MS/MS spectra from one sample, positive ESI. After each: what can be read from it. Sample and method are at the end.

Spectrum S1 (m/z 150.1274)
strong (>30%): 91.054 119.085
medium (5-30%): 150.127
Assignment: Composition C10H16N+; not identified further. Retention time: 3.7 min.
Peak assignments: 91.054 = C7H7+ | 119.085 = C9H11+ | 150.127 = C10H16N+ (precursor)

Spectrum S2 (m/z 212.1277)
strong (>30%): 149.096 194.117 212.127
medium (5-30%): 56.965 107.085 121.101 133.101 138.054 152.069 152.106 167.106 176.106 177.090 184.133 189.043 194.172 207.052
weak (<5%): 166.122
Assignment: Composition C11H18NO3+; not identified further. Retention time: 4.2 min.
Peak assignments: 107.085 = C8H11+ | 121.101 = C9H13+ | 133.101 = C10H13+ | 138.054 = C7H8NO2+ | 149.096 = C10H13O+ | 152.069 = C8H10NO2+ | 152.106 = C9H14NO+ | 166.122 = C10H16NO+ | 167.106 = C10H15O2+ | 176.106 = C11H14NO+ | 177.090 = C11H13O2+ | 184.133 = C10H18NO2+ | 194.117 = C11H16NO2+ | 212.127 = C11H18NO3+ (precursor)

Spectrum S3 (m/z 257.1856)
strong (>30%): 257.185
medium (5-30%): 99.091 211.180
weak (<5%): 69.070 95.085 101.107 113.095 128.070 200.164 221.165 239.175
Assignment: Composition C13H25N2O3+; not identified further. Class: Carboxylic acids and derivatives. Retention time: 3.9 min.
Peak assignments: 95.085 = C7H11+ | 99.091 = C5H11N2+ | 101.107 = C5H13N2+ | 211.180 = C12H23N2O+ | 239.175 = C13H23N2O2+ | 257.185 = C13H25N2O3+ (precursor)

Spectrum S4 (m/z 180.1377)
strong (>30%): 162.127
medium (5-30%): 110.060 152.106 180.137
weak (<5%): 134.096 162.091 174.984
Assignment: Composition C11H18NO+; not identified further. Retention time: 3.8 min.
Peak assignments: 110.060 = C6H8NO+ | 152.106 = C9H14NO+ | 162.127 = C11H16N+ | 180.137 = C11H18NO+ (precursor)

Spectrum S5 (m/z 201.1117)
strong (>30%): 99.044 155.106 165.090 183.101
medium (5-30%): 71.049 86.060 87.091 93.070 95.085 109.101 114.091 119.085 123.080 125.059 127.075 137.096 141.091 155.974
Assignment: Composition C10H17O4+; not identified further. Retention time: 3.6 min.
Peak assignments: 71.049 = C4H7O+ | 93.070 = C7H9+ | 95.085 = C7H11+ | 99.044 = C5H7O2+ | 109.101 = C8H13+ | 119.085 = C9H11+ | 123.080 = C8H11O+ | 125.059 = C7H9O2+ | 127.075 = C7H11O2+ | 137.096 = C9H13O+ | 141.091 = C8H13O2+ | 155.106 = C9H15O2+ | 165.090 = C10H13O2+ | 183.101 = C10H15O3+

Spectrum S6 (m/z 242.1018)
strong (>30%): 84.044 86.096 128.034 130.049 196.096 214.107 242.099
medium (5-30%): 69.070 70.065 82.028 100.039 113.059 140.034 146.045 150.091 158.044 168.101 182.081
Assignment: Composition C11H16NO5+; not identified further. Class: Carboxylic acids and derivatives. Retention time: 3.6 min.
Peak assignments: 69.070 = C5H9+ | 70.065 = C4H8N+ | 82.028 = C4H4NO+ | 84.044 = C4H6NO+ | 86.096 = C5H12N+ | 100.039 = C4H6NO2+ | 113.059 = C6H9O2+ | 128.034 = C5H6NO3+ | 130.049 = C5H8NO3+ | 140.034 = C6H6NO3+ | 146.045 = C5H8NO4+ | 150.091 = C9H12NO+ | 158.044 = C6H8NO4+ | 168.101 = C9H14NO2+ | 182.081 = C9H12NO3+ | 196.096 = C10H14NO3+ | 214.107 = C10H16NO4+

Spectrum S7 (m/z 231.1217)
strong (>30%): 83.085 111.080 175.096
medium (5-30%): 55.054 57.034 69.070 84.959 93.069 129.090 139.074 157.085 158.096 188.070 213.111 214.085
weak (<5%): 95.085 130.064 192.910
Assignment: Composition C11H19O5+; not identified further. Retention time: 4.0 min.
Candidates for C11H18O5 [M+H]+, with the chance of each: 8-(oxiran-2-ylmethoxy)-8-oxooctanoic acid, O=C(O)CCCCCCC(=O)OCC1CO1, p=0.24 | O=C1CCCCCCC(=O)OC(CO)CO1 (in silico), p=0.03 | something else, p=0.73
Peak assignments: 55.054 = C4H7+ | 57.034 = C3H5O+ | 69.070 = C5H9+ | 83.085 = C6H11+ | 93.069 = C7H9+ | 95.085 = C7H11+ | 111.080 = C7H11O+ | 129.090 = C7H13O2+ | 139.074 = C8H11O2+ | 157.085 = C8H13O3+ | 175.096 = C8H15O4+ | 213.111 = C11H17O4+

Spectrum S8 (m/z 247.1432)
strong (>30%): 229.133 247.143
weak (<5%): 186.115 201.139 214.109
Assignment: Composition C14H19N2O2+; not identified further. Retention time: 4.2 min.
Peak assignments: 229.133 = C14H17N2O+ | 247.143 = C14H19N2O2+ (precursor)

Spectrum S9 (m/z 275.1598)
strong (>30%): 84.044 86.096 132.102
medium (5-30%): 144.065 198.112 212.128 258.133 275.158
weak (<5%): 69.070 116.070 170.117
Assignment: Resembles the [M+H]+ spectrum of gamma-Glutamylleucine (CC(C)CC(N=C(O)CCC(N)C(=O)O)C(=O)O, m/z 261.1445); the precursor differs by +CH2. So [M+H]+ of C12H22N2O5. Most simply one more CH2 (methylated form or homolog), position undetermined. Retention time: 3.6 min.
Peak assignments: 84.044 = C4H6NO+ | 86.096 = C5H12N+ | 116.070 = C5H10NO2+ | 132.102 = C6H14NO2+ | 144.065 = C6H10NO3+ | 170.117 = C9H16NO2+ | 198.112 = C10H16NO3+ | 212.128 = C11H18NO3+ | 258.133 = C12H20NO5+ | 275.158 = C12H23N2O5+ (precursor)

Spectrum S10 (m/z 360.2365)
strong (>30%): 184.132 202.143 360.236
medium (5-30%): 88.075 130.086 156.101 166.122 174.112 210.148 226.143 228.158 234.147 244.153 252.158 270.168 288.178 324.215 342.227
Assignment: Ion C18H34NO6+, likely [M+H]+ of C18H33NO6; structure open. Retention time: 4.1 min.
Peak assignments: 88.075 = C4H10NO+ | 130.086 = C6H12NO2+ | 156.101 = C8H14NO2+ | 166.122 = C10H16NO+ | 174.112 = C8H16NO3+ | 184.132 = C10H18NO2+ | 202.143 = C10H20NO3+ | 210.148 = C12H20NO2+ | 226.143 = C12H20NO3+ | 228.158 = C12H22NO3+ | 244.153 = C12H22NO4+ | 270.168 = C14H24NO4+ | 324.215 = C18H30NO4+ | 342.227 = C18H32NO5+ | 360.236 = C18H34NO6+ (precursor)

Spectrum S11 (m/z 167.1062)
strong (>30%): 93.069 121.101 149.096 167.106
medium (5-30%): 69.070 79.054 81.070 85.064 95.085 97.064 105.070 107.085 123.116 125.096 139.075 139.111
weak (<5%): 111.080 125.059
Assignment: Ion C10H15O2+, likely [M+H]+ of C10H14O2; structure open. Retention time: 3.7 min.
Peak assignments: 69.070 = C5H9+ | 79.054 = C6H7+ | 81.070 = C6H9+ | 85.064 = C5H9O+ | 93.069 = C7H9+ | 95.085 = C7H11+ | 97.064 = C6H9O+ | 105.070 = C8H9+ | 107.085 = C8H11+ | 111.080 = C7H11O+ | 121.101 = C9H13+ | 123.116 = C9H15+ | 125.059 = C7H9O2+ | 125.096 = C8H13O+ | 139.075 = C8H11O2+ | 139.111 = C9H15O+ | 149.096 = C10H13O+ | 167.106 = C10H15O2+ (precursor)

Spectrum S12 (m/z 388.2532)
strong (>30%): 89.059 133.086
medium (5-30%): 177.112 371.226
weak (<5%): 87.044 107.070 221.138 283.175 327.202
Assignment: C16H34O9, seen as [M+NH4]+; assigned to Octaethylene glycol, OCCOCCOCCOCCOCCOCCOCCOCCO. Retention time: 3.8 min.
Candidates for C16H34O9 [M+NH4]+, with the chance of each: Octaethylene glycol, OCCOCCOCCOCCOCCOCCOCCOCCO, p=0.91 | something else, p=0.09
Peak assignments: 89.059 = C4H9O2+ | 133.086 = C6H13O3+ | 177.112 = C8H17O4+ | 371.226 = C16H35O9+

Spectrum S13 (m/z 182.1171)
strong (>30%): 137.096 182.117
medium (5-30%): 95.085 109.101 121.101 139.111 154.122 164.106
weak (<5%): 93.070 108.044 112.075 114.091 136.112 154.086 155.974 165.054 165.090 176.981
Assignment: Composition C10H16NO2+; not identified further. Retention time: 3.7 min.
Peak assignments: 93.070 = C7H9+ | 95.085 = C7H11+ | 108.044 = C6H6NO+ | 109.101 = C8H13+ | 112.075 = C6H10NO+ | 114.091 = C6H12NO+ | 121.101 = C9H13+ | 136.112 = C9H14N+ | 137.096 = C9H13O+ | 139.111 = C9H15O+ | 154.086 = C8H12NO2+ | 154.122 = C9H16NO+ | 164.106 = C10H14NO+ | 165.090 = C10H13O2+ | 182.117 = C10H16NO2+ (precursor)

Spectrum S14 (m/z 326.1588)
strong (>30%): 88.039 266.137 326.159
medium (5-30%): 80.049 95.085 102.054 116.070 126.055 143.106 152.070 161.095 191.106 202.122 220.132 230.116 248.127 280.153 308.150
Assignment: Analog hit: 3-Pyrrolidineacetic acid, 2-carboxy-4-[(1Z,3E,5R)-5-carboxy-1-methyl-1,3-hexadien-1-yl]-, (2S,3S,4S)- | CC(=CC=CC(C)C(=O)O)C1CNC(C(=O)O)C1CC(=O)O | [M+H]+ | delta +14.0157 | +CH2. Formula C16H23NO6, [M+H]+. Most simply one more CH2 (methylated form or homolog), position undetermined. The formula is firmer than the structure. Retention time: 3.9 min.
Peak assignments: 80.049 = C5H6N+ | 88.039 = C3H6NO2+ | 95.085 = C7H11+ | 102.054 = C4H8NO2+ | 126.055 = C6H8NO2+ | 152.070 = C8H10NO2+ | 161.095 = C11H13O+ | 191.106 = C12H15O2+ | 202.122 = C13H16NO+ | 220.132 = C13H18NO2+ | 230.116 = C14H16NO2+ | 248.127 = C14H18NO3+ | 266.137 = C14H20NO4+ | 280.153 = C15H22NO4+ | 326.159 = C16H24NO6+ (precursor)

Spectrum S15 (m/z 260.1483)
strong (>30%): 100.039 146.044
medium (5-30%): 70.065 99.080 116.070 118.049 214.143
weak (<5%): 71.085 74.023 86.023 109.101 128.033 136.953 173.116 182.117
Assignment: Ion C12H22NO5+, likely [M+H]+ of C12H21NO5; structure open. Class: Carboxylic acids and derivatives. Retention time: 4.2 min.
Candidates for C12H21NO5 [M+H]+, with the chance of each: CCCCCC(=O)CC(NC(C)C(=O)O)C(=O)O (in silico), p=0.20 | something else, p=0.80
Peak assignments: 70.065 = C4H8N+ | 99.080 = C6H11O+ | 100.039 = C4H6NO2+ | 116.070 = C5H10NO2+ | 118.049 = C4H8NO3+ | 146.044 = C5H8NO4+ | 214.143 = C11H20NO3+

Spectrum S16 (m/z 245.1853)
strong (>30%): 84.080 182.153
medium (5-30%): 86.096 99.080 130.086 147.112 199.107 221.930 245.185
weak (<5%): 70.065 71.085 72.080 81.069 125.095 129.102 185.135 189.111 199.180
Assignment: Ion C12H25N2O3+, likely [M+H]+ of C12H24N2O3; structure open. Class: Carboxylic acids and derivatives. Retention time: 3.9 min.
Candidates for C12H24N2O3 [M+H]+, with the chance of each: 2-amino-6-(hexanoylamino)hexanoic acid, CCCCCC(=O)NCCCCC(N)C(=O)O, p=0.19 | 6-amino-2-(hexanoylamino)hexanoic acid, CCCCCC(=O)NC(CCCCN)C(=O)O, p=0.14 | something else, p=0.67
Peak assignments: 71.085 = C5H11+ | 84.080 = C5H10N+ | 86.096 = C5H12N+ | 99.080 = C6H11O+ | 125.095 = C8H13O+ | 130.086 = C6H12NO2+ | 147.112 = C6H15N2O2+ | 182.153 = C11H20NO+ | 245.185 = C12H25N2O3+ (precursor)

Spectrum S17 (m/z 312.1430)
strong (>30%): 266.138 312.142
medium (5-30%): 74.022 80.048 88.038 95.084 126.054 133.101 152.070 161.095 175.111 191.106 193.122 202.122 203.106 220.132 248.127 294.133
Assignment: Putatively 3-Pyrrolidineacetic acid, 2-carboxy-4-[(1Z,3E,5R)-5-carboxy-1-methyl-1,3-hexadien-1-yl]-, (2S,3S,4S)- (C15H21NO6, [M+H]+): C1NC(C(=O)O)C(CC(=O)O)C1C(C)=CC=CC(C)C(=O)O. (Organic acids and derivatives / Carboxylic acids and derivatives). Retention time: 3.7 min.
Peak assignments: 126.054 = C6H8NO2+ | 133.101 = C10H13+ | 152.070 = C8H10NO2+ | 161.095 = C11H13O+ | 175.111 = C12H15O+ | 191.106 = C12H15O2+ | 193.122 = C12H17O2+ | 202.122 = C13H16NO+ | 203.106 = C13H15O2+ | 220.132 = C13H18NO2+ | 248.127 = C14H18NO3+ | 266.138 = C14H20NO4+ | 294.133 = C15H20NO5+ | 312.142 = C15H22NO6+ (precursor)

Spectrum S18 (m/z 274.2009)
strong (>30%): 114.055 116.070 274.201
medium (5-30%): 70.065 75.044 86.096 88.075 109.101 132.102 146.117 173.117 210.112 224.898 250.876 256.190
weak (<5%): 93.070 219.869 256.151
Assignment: Ion C14H28NO4+, likely [M+H]+ of C14H27NO4; structure open. Retention time: 3.9 min.
Peak assignments: 70.065 = C4H8N+ | 75.044 = C3H7O2+ | 86.096 = C5H12N+ | 88.075 = C4H10NO+ | 93.070 = C7H9+ | 109.101 = C8H13+ | 114.055 = C5H8NO2+ | 116.070 = C5H10NO2+ | 132.102 = C6H14NO2+ | 146.117 = C7H16NO2+ | 173.117 = C9H17O3+ | 256.190 = C14H26NO3+ | 274.201 = C14H28NO4+ (precursor)

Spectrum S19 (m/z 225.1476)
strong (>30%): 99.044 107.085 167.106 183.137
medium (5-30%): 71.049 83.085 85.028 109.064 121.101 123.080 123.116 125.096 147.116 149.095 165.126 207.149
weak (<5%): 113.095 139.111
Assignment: Composition C13H21O3+; not identified further. Retention time: 4.1 min.
Peak assignments: 71.049 = C4H7O+ | 83.085 = C6H11+ | 85.028 = C4H5O2+ | 99.044 = C5H7O2+ | 107.085 = C8H11+ | 109.064 = C7H9O+ | 113.095 = C7H13O+ | 121.101 = C9H13+ | 123.080 = C8H11O+ | 123.116 = C9H15+ | 125.096 = C8H13O+ | 147.116 = C11H15+ | 149.095 = C10H13O+ | 165.126 = C11H17O+ | 167.106 = C10H15O2+ | 183.137 = C11H19O2+

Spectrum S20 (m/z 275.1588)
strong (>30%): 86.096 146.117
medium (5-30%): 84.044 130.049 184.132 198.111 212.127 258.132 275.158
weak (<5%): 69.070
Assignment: Ion C12H23N2O5+, likely [M+H]+ of C12H22N2O5; structure open. Class: Carboxylic acids and derivatives. Retention time: 4.0 min.
Candidates for C12H22N2O5 [M+H]+, with the chance of each: COC(=O)C(CC(C)C)NC(=O)CCC(N)C(=O)O (in silico), p=0.23 | something else, p=0.77
Peak assignments: 84.044 = C4H6NO+ | 86.096 = C5H12N+ | 130.049 = C5H8NO3+ | 146.117 = C7H16NO2+ | 184.132 = C10H18NO2+ | 198.111 = C10H16NO3+ | 212.127 = C11H18NO3+ | 275.158 = C12H23N2O5+ (precursor)

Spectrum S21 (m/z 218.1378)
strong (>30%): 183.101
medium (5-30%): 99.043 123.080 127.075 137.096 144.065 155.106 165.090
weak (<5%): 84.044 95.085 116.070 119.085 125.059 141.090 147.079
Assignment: Ion C10H20NO4+, likely [M+NH4]+ of C10H16O4; structure open. Retention time: 3.7 min.
Candidates for C10H16O4 [M+NH4]+, with the chance of each: 6,9-dioxo-decanoic acid, CC(=O)CCC(=O)CCCCC(=O)O, p=0.26 | something else, p=0.74
Peak assignments: 99.043 = C5H7O2+ | 123.080 = C8H11O+ | 127.075 = C7H11O2+ | 137.096 = C9H13O+ | 141.090 = C8H13O2+ | 155.106 = C9H15O2+ | 165.090 = C10H13O2+ | 183.101 = C10H15O3+

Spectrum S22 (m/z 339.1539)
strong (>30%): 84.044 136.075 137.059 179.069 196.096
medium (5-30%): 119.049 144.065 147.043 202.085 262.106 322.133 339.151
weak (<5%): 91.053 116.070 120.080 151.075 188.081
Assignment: Composition C16H23N2O6+; not identified further. Class: Carboxylic acids and derivatives. Retention time: 3.8 min.
Peak assignments: 84.044 = C4H6NO+ | 116.070 = C5H10NO2+ | 119.049 = C8H7O+ | 136.075 = C8H10NO+ | 137.059 = C8H9O2+ | 144.065 = C6H10NO3+ | 147.043 = C9H7O2+ | 179.069 = C10H11O3+ | 196.096 = C10H14NO3+ | 202.085 = C12H12NO2+ | 262.106 = C14H16NO4+ | 339.151 = C16H23N2O6+ (precursor)

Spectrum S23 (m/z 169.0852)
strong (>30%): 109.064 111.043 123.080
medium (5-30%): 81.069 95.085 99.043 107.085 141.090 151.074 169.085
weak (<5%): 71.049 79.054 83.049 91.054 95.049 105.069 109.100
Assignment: Composition C9H13O3+; not identified further. Retention time: 4.0 min.
Candidates for C9H12O3 [M+H]+, with the chance of each: 3-methyl-2-(3-oxobutyl)-2H-furan-5-one, CC(=O)CCC1OC(=O)C=C1C, p=0.09 | Epoxyoxophorone, CC1(C)CC(=O)C2OC2(C)C1=O, p=0.04 | 2-(3-oxobutyl)cyclopentane-1,3-dione, CC(=O)CCC1C(=O)CCC1=O, p=0.03 | CC(=O)CCC1=C(C)COC1=O (in silico), p=0.03 | something else, p=0.81
Peak assignments: 81.069 = C6H9+ | 95.085 = C7H11+ | 99.043 = C5H7O2+ | 107.085 = C8H11+ | 109.064 = C7H9O+ | 111.043 = C6H7O2+ | 123.080 = C8H11O+ | 141.090 = C8H13O2+ | 151.074 = C9H11O2+ | 169.085 = C9H13O3+ (precursor)

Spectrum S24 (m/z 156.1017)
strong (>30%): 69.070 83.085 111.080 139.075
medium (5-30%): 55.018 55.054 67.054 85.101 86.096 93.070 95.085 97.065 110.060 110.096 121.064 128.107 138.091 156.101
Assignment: Composition C8H14NO2+; not identified further. Retention time: 3.6 min.
Peak assignments: 55.018 = C3H3O+ | 55.054 = C4H7+ | 67.054 = C5H7+ | 69.070 = C5H9+ | 83.085 = C6H11+ | 85.101 = C6H13+ | 86.096 = C5H12N+ | 93.070 = C7H9+ | 95.085 = C7H11+ | 97.065 = C6H9O+ | 110.060 = C6H8NO+ | 110.096 = C7H12N+ | 111.080 = C7H11O+ | 121.064 = C8H9O+ | 128.107 = C7H14NO+ | 138.091 = C8H12NO+ | 139.075 = C8H11O2+ | 156.101 = C8H14NO2+ (precursor)

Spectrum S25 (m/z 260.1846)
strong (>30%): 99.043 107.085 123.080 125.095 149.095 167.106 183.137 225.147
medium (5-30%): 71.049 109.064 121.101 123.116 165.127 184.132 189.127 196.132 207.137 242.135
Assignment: Composition C13H26NO4+; not identified further. Retention time: 4.1 min.
Peak assignments: 71.049 = C4H7O+ | 99.043 = C5H7O2+ | 107.085 = C8H11+ | 109.064 = C7H9O+ | 121.101 = C9H13+ | 123.080 = C8H11O+ | 123.116 = C9H15+ | 125.095 = C8H13O+ | 149.095 = C10H13O+ | 165.127 = C11H17O+ | 167.106 = C10H15O2+ | 183.137 = C11H19O2+ | 184.132 = C10H18NO2+ | 189.127 = C13H17O+ | 196.132 = C11H18NO2+ | 207.137 = C13H19O2+ | 225.147 = C13H21O3+

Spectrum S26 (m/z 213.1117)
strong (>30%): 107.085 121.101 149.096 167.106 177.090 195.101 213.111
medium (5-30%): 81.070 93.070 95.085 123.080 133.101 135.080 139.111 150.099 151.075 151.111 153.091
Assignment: Ion C11H17O4+, likely [M+H]+ of C11H16O4; structure open. Retention time: 4.2 min.
Peak assignments: 81.070 = C6H9+ | 93.070 = C7H9+ | 95.085 = C7H11+ | 107.085 = C8H11+ | 121.101 = C9H13+ | 123.080 = C8H11O+ | 133.101 = C10H13+ | 135.080 = C9H11O+ | 139.111 = C9H15O+ | 149.096 = C10H13O+ | 151.075 = C9H11O2+ | 151.111 = C10H15O+ | 153.091 = C9H13O2+ | 167.106 = C10H15O2+ | 177.090 = C11H13O2+ | 195.101 = C11H15O3+ | 213.111 = C11H17O4+ (precursor)

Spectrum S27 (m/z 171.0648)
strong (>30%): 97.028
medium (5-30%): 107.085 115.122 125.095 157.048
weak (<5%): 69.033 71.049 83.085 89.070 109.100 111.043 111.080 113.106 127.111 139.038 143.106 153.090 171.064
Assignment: Composition C8H11O4+; not identified further. Retention time: 3.9 min.
Peak assignments: 97.028 = C5H5O2+ | 111.043 = C6H7O2+ | 157.048 = C7H9O4+ | 171.064 = C8H11O4+ (precursor)

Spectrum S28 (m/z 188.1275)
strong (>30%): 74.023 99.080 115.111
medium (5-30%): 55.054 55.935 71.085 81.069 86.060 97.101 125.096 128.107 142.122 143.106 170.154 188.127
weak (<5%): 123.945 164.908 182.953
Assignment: Ion C9H18NO3+, likely [M+H]+ of C9H17NO3; structure open. Class: Carboxylic acids and derivatives. Retention time: 3.8 min.
Candidates for C9H17NO3 [M+H]+, with the chance of each: 2-amino-4-oxononanoic acid, CCCCCC(=O)CC(N)C(=O)O, p=0.31 | something else, p=0.69
Peak assignments: 55.054 = C4H7+ | 71.085 = C5H11+ | 74.023 = C2H4NO2+ | 81.069 = C6H9+ | 86.060 = C4H8NO+ | 97.101 = C7H13+ | 99.080 = C6H11O+ | 115.111 = C7H15O+ | 125.096 = C8H13O+ | 128.107 = C7H14NO+ | 142.122 = C8H16NO+ | 143.106 = C8H15O2+ | 188.127 = C9H18NO3+ (precursor)

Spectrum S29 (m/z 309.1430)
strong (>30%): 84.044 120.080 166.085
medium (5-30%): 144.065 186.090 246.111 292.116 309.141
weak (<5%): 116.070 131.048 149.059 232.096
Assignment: Ion C15H21N2O5+, likely [M+H]+ of C15H20N2O5; structure open. Retention time: 4.0 min.
Candidates for C15H20N2O5 [M+H]+, with the chance of each: COC(=O)C(N)CCC(=O)NC(Cc1ccccc1)C(=O)O (in silico), p=0.16 | something else, p=0.84
Peak assignments: 84.044 = C4H6NO+ | 116.070 = C5H10NO2+ | 120.080 = C8H10N+ | 131.048 = C9H7O+ | 144.065 = C6H10NO3+ | 149.059 = C9H9O2+ | 166.085 = C9H12NO2+ | 186.090 = C12H12NO+ | 309.141 = C15H21N2O5+ (precursor)

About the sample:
Source given for the study: environmental samples
Extract: PPL solid-phase extraction
Method: laboratory 16
Material: algae extract
Dataset: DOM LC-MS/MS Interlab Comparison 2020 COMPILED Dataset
